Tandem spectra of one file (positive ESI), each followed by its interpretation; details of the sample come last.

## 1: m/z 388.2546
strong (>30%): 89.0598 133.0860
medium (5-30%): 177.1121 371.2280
Best structure, with high confidence: Octaethylene glycol, OCCOCCOCCOCCOCCOCCOCCOCCO (C16H34O9, [M+NH4]+). Class: Organooxygen compounds. (p = 0.90). Elutes at 447 s.
Possible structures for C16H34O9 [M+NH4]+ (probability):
- Octaethylene glycol, OCCOCCOCCOCCOCCOCCOCCOCCO (90%)
- none of these (10%)
Fragment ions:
- 89.0598 = C4H9O2+
- 133.0860 = C6H13O3+
- 177.1121 = C8H17O4+
- 371.2280 = C16H35O9+

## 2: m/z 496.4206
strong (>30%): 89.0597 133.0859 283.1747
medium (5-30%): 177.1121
Likely formula C26H54O7 ([M+NH4]+, ion C26H58NO7+). Class: Organooxygen compounds. (p = 0.92). Elutes at 457 s.
Possible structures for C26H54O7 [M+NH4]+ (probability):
- 3,6,9,12,15,18-Hexaoxadotriacontan-1-ol, CCCCCCCCCCCCCCOCCOCCOCCOCCOCCOCCO (30%)
- CCCCCCCCCCCCC(C)OCCOCCOCCOCCOCCOCCO (in silico) (7%)
- none of these (63%)
Fragment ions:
- 283.1747 = C12H27O7+

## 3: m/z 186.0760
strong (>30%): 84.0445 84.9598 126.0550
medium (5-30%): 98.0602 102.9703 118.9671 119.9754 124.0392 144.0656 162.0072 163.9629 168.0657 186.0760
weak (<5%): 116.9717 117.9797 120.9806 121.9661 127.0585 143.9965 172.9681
Composition C8H12NO4+; not identified further. (p = 1.00). Elutes at 458 s.
Fragment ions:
- 84.0445 = C4H6NO+
- 98.0602 = C5H8NO+
- 124.0392 = C6H6NO2+
- 126.0550 = C6H8NO2+
- 144.0656 = C6H10NO3+
- 168.0657 = C8H10NO3+
- 186.0760 = C8H12NO4+ precursor

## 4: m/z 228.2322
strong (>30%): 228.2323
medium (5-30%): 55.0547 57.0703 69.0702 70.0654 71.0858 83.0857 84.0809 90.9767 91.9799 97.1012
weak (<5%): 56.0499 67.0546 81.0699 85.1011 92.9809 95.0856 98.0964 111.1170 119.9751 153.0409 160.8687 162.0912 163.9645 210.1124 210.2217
Likely formula C14H29NO ([M+H]+, ion C14H30NO+). (p = 0.82). Elutes at 465 s.
Fragment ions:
- 55.0547 = C4H7+
- 56.0499 = C3H6N+
- 57.0703 = C4H9+
- 67.0546 = C5H7+
- 69.0702 = C5H9+
- 70.0654 = C4H8N+
- 71.0858 = C5H11+
- 81.0699 = C6H9+
- 83.0857 = C6H11+
- 84.0809 = C5H10N+
- 85.1011 = C6H13+
- 95.0856 = C7H11+
- 97.1012 = C7H13+
- 98.0964 = C6H12N+
- 111.1170 = C8H15+
- 210.2217 = C14H28N+
- 228.2323 = C14H30NO+ precursor

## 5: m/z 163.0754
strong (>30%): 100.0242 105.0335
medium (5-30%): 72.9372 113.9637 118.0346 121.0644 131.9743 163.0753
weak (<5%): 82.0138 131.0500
Composition C10H11O2+; not identified further. May be an in-source fragment. (p = 0.92). Elutes at 465 s.
Fragment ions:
- 105.0335 = C7H5O+
- 121.0644 = C8H9O+
- 163.0753 = C10H11O2+ precursor

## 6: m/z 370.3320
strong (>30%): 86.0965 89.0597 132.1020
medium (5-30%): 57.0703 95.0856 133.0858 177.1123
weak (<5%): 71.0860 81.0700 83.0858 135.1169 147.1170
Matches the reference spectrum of Leu-C16:0. Formula C22H43NO3, ion [M+H]+, structure CCCCCCCCCCCCCCCC(=O)NC(CC(C)C)C(=O)O. The spectrum does not place double bonds or branches. Elutes at 481 s.
Fragment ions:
- 57.0703 = C4H9+
- 71.0860 = C5H11+
- 81.0700 = C6H9+
- 83.0858 = C6H11+
- 86.0965 = C5H12N+
- 95.0856 = C7H11+
- 132.1020 = C6H14NO2+
- 135.1169 = C10H15+
- 147.1170 = C11H15+

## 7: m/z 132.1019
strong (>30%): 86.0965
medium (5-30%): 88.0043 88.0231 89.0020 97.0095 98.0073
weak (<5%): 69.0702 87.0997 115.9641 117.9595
Likely formula C6H13NO2 ([M+H]+, ion C6H14NO2+). Class: Carboxylic acids and derivatives. (p = 0.99). Elutes at 490 s.
Possible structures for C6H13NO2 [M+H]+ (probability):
- Leucine, CC(C)CC(N)C(=O)O (12%)
- Isoleucine, CCC(C)C(N)C(=O)O (6%)
- Norleucine, CCCCC(N)C(=O)O (4%)
- none of these (78%)
Fragment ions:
- 69.0702 = C5H9+
- 86.0965 = C5H12N+

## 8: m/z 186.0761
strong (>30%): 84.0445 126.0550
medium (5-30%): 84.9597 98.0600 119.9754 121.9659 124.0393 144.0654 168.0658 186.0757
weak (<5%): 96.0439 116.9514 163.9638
Composition C8H12NO4+; not identified further. (p = 1.00). Elutes at 491 s.
Fragment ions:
- 84.0445 = C4H6NO+
- 96.0439 = C5H6NO+
- 98.0600 = C5H8NO+
- 124.0393 = C6H6NO2+
- 126.0550 = C6H8NO2+
- 144.0654 = C6H10NO3+
- 168.0658 = C8H10NO3+
- 186.0757 = C8H12NO4+ precursor

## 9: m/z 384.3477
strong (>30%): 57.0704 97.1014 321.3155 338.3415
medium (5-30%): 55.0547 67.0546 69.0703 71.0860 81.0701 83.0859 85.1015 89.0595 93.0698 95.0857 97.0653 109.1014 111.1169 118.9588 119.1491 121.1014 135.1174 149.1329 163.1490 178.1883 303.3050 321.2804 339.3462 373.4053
Likely formula C23H45NO3 ([M+H]+, ion C23H46NO3+). (p = 0.90). Elutes at 496 s.
Possible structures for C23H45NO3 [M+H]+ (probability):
- 23-amino-23-oxotricosanoic acid, NC(=O)CCCCCCCCCCCCCCCCCCCCCC(=O)O (14%)
- none of these (86%)
Fragment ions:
- 55.0547 = C4H7+
- 57.0704 = C4H9+
- 67.0546 = C5H7+
- 69.0703 = C5H9+
- 71.0860 = C5H11+
- 81.0701 = C6H9+
- 83.0859 = C6H11+
- 85.1015 = C6H13+
- 93.0698 = C7H9+
- 95.0857 = C7H11+
- 97.0653 = C6H9O+
- 97.1014 = C7H13+
- 109.1014 = C8H13+
- 111.1169 = C8H15+
- 121.1014 = C9H13+
- 135.1174 = C10H15+
- 149.1329 = C11H17+
- 163.1490 = C12H19+
- 303.3050 = C22H39+
- 321.2804 = C21H37O2+
- 321.3155 = C22H41O+
- 338.3415 = C22H44NO+

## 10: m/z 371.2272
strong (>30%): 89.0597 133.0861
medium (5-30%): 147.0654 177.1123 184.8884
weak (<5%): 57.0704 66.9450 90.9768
Best structure, with high confidence: Octaethylene glycol, OCCOCCOCCOCCOCCOCCOCCOCCO (C16H34O9, [M+H]+). Class: Organooxygen compounds. (p = 0.90). Elutes at 511 s.
Possible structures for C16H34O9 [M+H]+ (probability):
- Octaethylene glycol, OCCOCCOCCOCCOCCOCCOCCOCCO (90%)
- none of these (10%)
Fragment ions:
- 89.0597 = C4H9O2+
- 133.0861 = C6H13O3+
- 147.0654 = C6H11O4+
- 177.1123 = C8H17O4+

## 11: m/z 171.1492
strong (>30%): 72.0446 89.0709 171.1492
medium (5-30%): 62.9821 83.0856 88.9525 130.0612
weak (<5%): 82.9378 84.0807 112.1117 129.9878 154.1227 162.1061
Likely formula C9H18N2O ([M+H]+, ion C9H19N2O+). (p = 0.87). Elutes at 514 s.
Possible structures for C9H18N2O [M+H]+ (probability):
- 3-Cyclohexyl-1,1-dimethylurea, CN(C)C(=O)NC1CCCCC1 (14%)
- none of these (86%)
Fragment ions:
- 72.0446 = C3H6NO+
- 83.0856 = C6H11+
- 84.0807 = C5H10N+
- 89.0709 = C3H9N2O+
- 112.1117 = C7H14N+
- 154.1227 = C9H16NO+
- 171.1492 = C9H19N2O+ precursor

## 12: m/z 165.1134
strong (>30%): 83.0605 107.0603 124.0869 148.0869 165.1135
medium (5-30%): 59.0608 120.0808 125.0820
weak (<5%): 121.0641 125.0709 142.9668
Composition C8H13N4+; not identified further. (p = 1.00). Elutes at 525 s.
Fragment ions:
- 59.0608 = C2H7N2+
- 83.0605 = C4H7N2+
- 107.0603 = C6H7N2+
- 124.0869 = C6H10N3+
- 125.0820 = C5H9N4+
- 148.0869 = C8H10N3+
- 165.1135 = C8H13N4+ precursor

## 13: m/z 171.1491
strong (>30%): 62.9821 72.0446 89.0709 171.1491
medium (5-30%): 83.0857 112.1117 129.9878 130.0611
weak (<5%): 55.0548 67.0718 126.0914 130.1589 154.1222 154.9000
Likely formula C9H18N2O ([M+H]+, ion C9H19N2O+). (p = 0.94). Elutes at 544 s.
Possible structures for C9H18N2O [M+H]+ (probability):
- 3-Cyclohexyl-1,1-dimethylurea, CN(C)C(=O)NC1CCCCC1 (17%)
- none of these (83%)
Fragment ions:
- 55.0548 = C4H7+
- 72.0446 = C3H6NO+
- 83.0857 = C6H11+
- 89.0709 = C3H9N2O+
- 112.1117 = C7H14N+
- 154.1222 = C9H16NO+
- 171.1491 = C9H19N2O+ precursor

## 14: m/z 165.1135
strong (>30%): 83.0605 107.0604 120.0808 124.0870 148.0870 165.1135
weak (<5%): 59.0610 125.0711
Composition C8H13N4+; not identified further. (p = 1.00). Elutes at 555 s.
Fragment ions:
- 59.0610 = C2H7N2+
- 83.0605 = C4H7N2+
- 107.0604 = C6H7N2+
- 124.0870 = C6H10N3+
- 148.0870 = C8H10N3+
- 165.1135 = C8H13N4+ precursor

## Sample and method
MS platform: Q Exactive
Study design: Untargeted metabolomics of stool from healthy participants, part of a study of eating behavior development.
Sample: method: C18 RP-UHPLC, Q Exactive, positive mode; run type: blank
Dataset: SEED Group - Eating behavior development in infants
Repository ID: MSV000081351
